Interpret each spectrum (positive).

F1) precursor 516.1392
above 50% of base peak at m/z 207.0652 [C11H11O4+] / 340.1067 [C10H16F2N5O6+ (loss of C6H8O6)].
15-50% at m/z 208.0687 / 226.0385 / 235.0439 / 283.0731 / 321.1334 / 359.0802 [C13H13F2N4O6+ (loss of C3H11NO6)] / 377.0912 [C13H15F2N4O7+ (loss of C3H9NO5)].
4-15% at m/z 159.0441 [C10H7O2+] / 195.0651 [C10H11O4+] / 209.0707 / 211.0331 / 251.0224 [C6H5F2N4O5+] / 269.0338 [C6H7F2N4O6+] / 275.1280 / 285.1121 / 303.1223 / 315.0908 [C12H13F2N4O4+] / 322.1364 / 323.1394 / 333.1012 [C12H15F2N4O5+ (loss of C4H9NO7)].
Call: Formula only (level 4): C16H23F2N5O12, [M+H]+. Retention 9.8 min. CE 35.

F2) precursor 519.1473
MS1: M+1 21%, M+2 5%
above 50% of base peak at m/z 343.1149 [C17H20NaO6+ (loss of C6H8O6)].
15-50% at m/z 519.1467 [C23H28NaO12+ precursor].
4-15% at m/z 229.0470 [C11H10NaO4+] / 361.1129 [C15H21O10+ (loss of C8H7NaO2)].
Call: C23H28NaO12+; most likely C23H28O12 as [M+Na]+. No structure assigned. Confidence 0.98. Retention 9.8 min. CE 35.
Structure candidates for C23H28O12 [M+Na]+, most likely first: mycophenolic acid acyl glucuronide, COc1c(C)c2c(c(O)c1CC=C(C)CCC(=O)OC1OC(C(=O)O)C(O)C(O)C1O)C(=O)OC2, p=0.43 | mycophenolic acid glucuronide, COc1c(C)c2c(c(OC3OC(C(=O)O)C(O)C(O)C3O)c1CC=C(C)CCC(=O)O)C(=O)OC2, p=0.37 | none of these, p=0.20

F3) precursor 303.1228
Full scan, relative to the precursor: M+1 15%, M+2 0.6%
above 50% of base peak at m/z 207.0653 [C11H11O4+ (loss of C6H8O)].
15-50% at m/z 159.0442 [C10H7O2+ (loss of C7H12O3)] / 177.0548 [C10H9O3+ (loss of C7H10O2)].
4-15% at m/z 85.0286 [C4H5O2+] / 91.0544 [C7H7+] / 195.0653 [C10H11O4+ (loss of C7H8O)] / 275.1280 [C16H19O4+ (loss of CO)].
below 4% at m/z 81.0701 / 86.0320 / 103.0544 / 285.1125 / 303.1216 [C17H19O5+ precursor].
Call: Composition C17H19O5+; not identified further. Confidence 1.00. Retention 9.8 min. CE 35.

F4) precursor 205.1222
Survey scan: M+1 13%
above 50% of base peak at m/z 107.0491 [C7H7O+ (loss of C6H10O)] / 117.0698 [C9H9+ (loss of C4H8O2)] / 159.1168 [C12H15+ (loss of CH2O2)] / 163.0752 [C10H11O2+ (loss of C3H6)].
15-50% at m/z 57.0700 [C4H9+ (loss of C9H8O2)] / 68.9242 / 87.1046 / 91.0543 [C7H7+ (loss of C6H10O2)] / 101.1026 / 149.0228 / 162.1213.
Call: Composition C13H17O2+; not identified further. Class: Phenylpropanoic acids. Confidence 1.00. Retention 9.9 min. CE 35.

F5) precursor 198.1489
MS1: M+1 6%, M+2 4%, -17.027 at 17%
above 50% of base peak at m/z 69.0699 [C5H9+ (loss of C6H11NO2)] / 104.9480 / 135.1168 [C10H15+ (loss of CH5NO2)].
15-50% at m/z 55.0544 [C4H7+ (loss of C7H13NO2)] / 57.0699 [C4H9+ (loss of C7H11NO2)] / 67.0543 [C5H7+ (loss of C6H13NO2)] / 75.9454 / 79.0543 [C6H7+ (loss of C5H13NO2)] / 81.0699 [C6H9+ (loss of C5H11NO2)] / 86.0601 [C4H8NO+ (loss of C7H12O)] / 93.0699 [C7H9+ (loss of C4H11NO2)] / 95.0855 [C7H11+ (loss of C4H9NO2)] / 97.0648 [C6H9O+ (loss of C5H11NO)] / 106.9637 / 107.0855 [C8H11+ (loss of C3H9NO2)] / 152.1432 [C10H18N+ (loss of CH2O2)] / 153.1272 [C10H17O+ (loss of CH3NO)] / 198.1487 [C11H20NO2+ precursor].
4-15% at m/z 58.9427 / 76.9531 / 83.0856 [C6H11+ (loss of C5H9NO2)] / 109.1012 [C8H13+ (loss of C3H7NO2)].
Call: Composition C11H20NO2+; not identified further. Confidence 1.00. Retention 9.8 min. CE 35.
Structure candidates, most likely first: azacyclododecane-2,12-dione, O=C1CCCCCCCCCC(=O)N1 as [M+H]+, p=0.09 | 11-amino-11-oxoundecanoic acid, NC(=O)CCCCCCCCCC(=O)O as [M+H-H2O]+ (in silico), p=0.03 | none of these, p=0.88

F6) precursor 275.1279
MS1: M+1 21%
above 50% of base peak at m/z 207.0652 [C11H11O4+ (loss of C5H8)].
15-50% at m/z 159.0439 [C10H7O2+ (loss of C6H12O2)] / 177.0544 [C10H9O3+ (loss of C6H10O)].
4-15% at m/z 81.0701 [C6H9+ (loss of C10H10O4)] / 91.0542 [C7H7+ (loss of C9H12O4)] / 95.0855 [C7H11+ (loss of C9H8O4)] / 103.0543 [C8H7+ (loss of C8H12O4)] / 148.9599 / 229.0747 / 245.7313 / 250.9949.
Call: Composition C16H19O4+; not identified further. Confidence 1.00. Retention 9.8 min. CE 35.

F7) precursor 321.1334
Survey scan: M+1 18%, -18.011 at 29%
above 50% of base peak at m/z 207.0653 [C11H11O4+ (*Cc1c(O)c2c(c(C)c1OC)COC2=O)].
15-50% at m/z 159.0441 [C10H7O2+ (loss of C7H14O4)] / 177.0547 [C10H9O3+ (loss of C7H12O3)].
4-15% at m/z 195.0653 [C10H11O4+ (*c1c(O)c2c(c(C)c1OC)COC2=O)] / 275.1280 [C16H19O4+ (loss of CH2O2)] / 321.1333 [C17H21O6+ precursor].
below 4% at m/z 91.0545 [C7H7+ benzyl/tropylium] / 285.1124 [C17H17O4+ (loss of 2 H2O)] / 303.1228 [C17H19O5+ (loss of H2O)].
Call: [M+H]+, C17H20O6, COc1c(C)c2c(c(O)c1CC=C(C)CCC(=O)O)C(=O)OC2, mycophenolic acid [level 2] Regioisomers cannot be ruled out by MS2. Retention 9.8 min. CE 35.

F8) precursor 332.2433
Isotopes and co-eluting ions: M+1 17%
above 50% of base peak at m/z 85.0284 [C4H5O2+].
15-50% at m/z 332.2431 [C17H34NO5+ precursor].
4-15% at m/z 60.0808 [C3H10N+] / 145.0493 [C6H9O4+ (loss of C11H25NO)].
below 4% at m/z 69.0699 / 103.0389 / 135.1167 / 144.1017 / 153.1271 / 255.1588.
Call: CAR 10:0;O, C17H33NO5, [M+H]+; acylcarnitine by its class-specific fragments. Only the carbons, unsaturation and extra oxygens of the chain are known. Retention 9.7 min. CE 35.

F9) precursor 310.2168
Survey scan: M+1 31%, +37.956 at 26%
above 50% of base peak at m/z 105.0337 [C7H5O+] / 265.1589 [C19H21O+ (loss of C2H7N)].
15-50% at m/z 91.0545 [C7H7+] / 193.9751 / 310.2172 [C21H28NO+ precursor].
4-15% at m/z 78.9097 / 82.9790 / 85.0287 / 95.1146 / 129.0698 [C10H9+ (loss of C11H19NO)] / 159.1094 / 210.9453 / 219.1176 / 247.1492 [C19H19+ (loss of C2H9NO)].
Call: Composition C21H28NO+; not identified further. Confidence 1.00. Retention 9.9 min. CE 35.

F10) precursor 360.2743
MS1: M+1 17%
above 50% of base peak at m/z 85.0284 [C4H5O2+].
15-50% at m/z 360.2740 [C19H38NO5+ precursor].
4-15% at m/z 181.1581 [C12H21O+ (loss of C7H17NO4)] / 273.1239 / 283.1905 [C16H27O4+ (loss of C3H11NO)].
below 4% at m/z 69.8939 / 141.9501 / 144.1020 / 163.1478 / 192.1413 / 205.2263 / 255.1130 / 301.1175.
Call: Lipid: CAR 12:0;O (C19H37NO5, [M+H]+). Retention 9.8 min. CE 35.

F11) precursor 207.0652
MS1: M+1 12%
above 50% of base peak at m/z 91.0543 [C7H7+ (loss of C4H4O4)] / 103.0542 [C8H7+ (loss of C3H4O4)] / 159.0439 [C10H7O2+ (loss of CH4O2)] / 177.0545 [C10H9O3+ (loss of CH2O)].
15-50% at m/z 84.9597 / 95.0492 [C6H7O+ (loss of C5H4O3)] / 131.0491 [C9H7O+ (loss of C2H4O3)] / 207.0653 [C11H11O4+ precursor].
4-15% at m/z 52.9402 / 56.9649 / 65.0387 [C5H5+ (loss of C6H6O4)] / 73.0650 / 97.9378 / 100.9911 / 102.9703 / 105.0448 / 105.0698 [C8H9+ (loss of C3H2O4)] / 117.0334 [C8H5O+ (loss of C3H6O3)] / 133.9587 / 135.0807 [C9H11O+ (loss of C2O3)] / 161.0963 / 183.0175.
Call: Composition C11H11O4+; not identified further. Confidence 1.00. Retention 9.8 min. CE 35.

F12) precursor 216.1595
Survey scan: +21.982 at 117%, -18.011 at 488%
above 50% of base peak at m/z 69.0699 [C5H9+ (loss of C6H13NO3)] / 198.1486 [C11H20NO2+ (loss of H2O)].
15-50% at m/z 55.0543 [C4H7+ (loss of C7H15NO3)] / 57.0699 [C4H9+ (loss of C7H13NO3)] / 67.0543 [C5H7+ (loss of C6H15NO3)] / 79.0543 [C6H7+ (loss of C5H15NO3)] / 81.0699 [C6H9+ (loss of C5H13NO3)] / 83.0856 [C6H11+ (loss of C5H11NO3)] / 93.0699 [C7H9+ (loss of C4H13NO3)] / 95.0855 [C7H11+ (loss of C4H11NO3)] / 97.0647 [C6H9O+ (loss of C5H13NO2)] / 100.0757 [C5H10NO+ (loss of C6H12O2)] / 107.0855 [C8H11+ (loss of C3H11NO3)] / 135.1169 [C10H15+ (loss of CH7NO3)] / 152.1431 [C10H18N+ (loss of CH2O2 + H2O)] / 153.1271 [C10H17O+ (loss of CH5NO2)] / 170.1541 [C10H20NO+ (loss of CH2O2)] / 180.1382 [C11H18NO+ (loss of 2 H2O)].
4-15% at m/z 86.0600 [C4H8NO+ (loss of C7H14O2)] / 109.1011 [C8H13+ (loss of C3H9NO3)] / 111.0806 [C7H11O+ (loss of C4H11NO2)] / 114.0911 [C6H12NO+ (loss of C5H10O2)].
Call: C11H22NO3+; most likely C11H21NO3 as [M+H]+. No structure assigned. Confidence 0.98. Retention 9.8 min. CE 35.
Structure candidates for C11H21NO3 [M+H]+, most likely first: 11-amino-11-oxoundecanoic acid, NC(=O)CCCCCCCCCC(=O)O (in silico), p=0.18 | none of these, p=0.82

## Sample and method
Mass spectrometer: Thermo Orbitrap ID-X tribrid
Sample metadata: run type: pooled QC; chromatography: Reversed phase; Thermo Accucore C18 (100 2.1mm, 2.6um); material: Blood (plasma)
Data set: Metabolomics of COVID patients
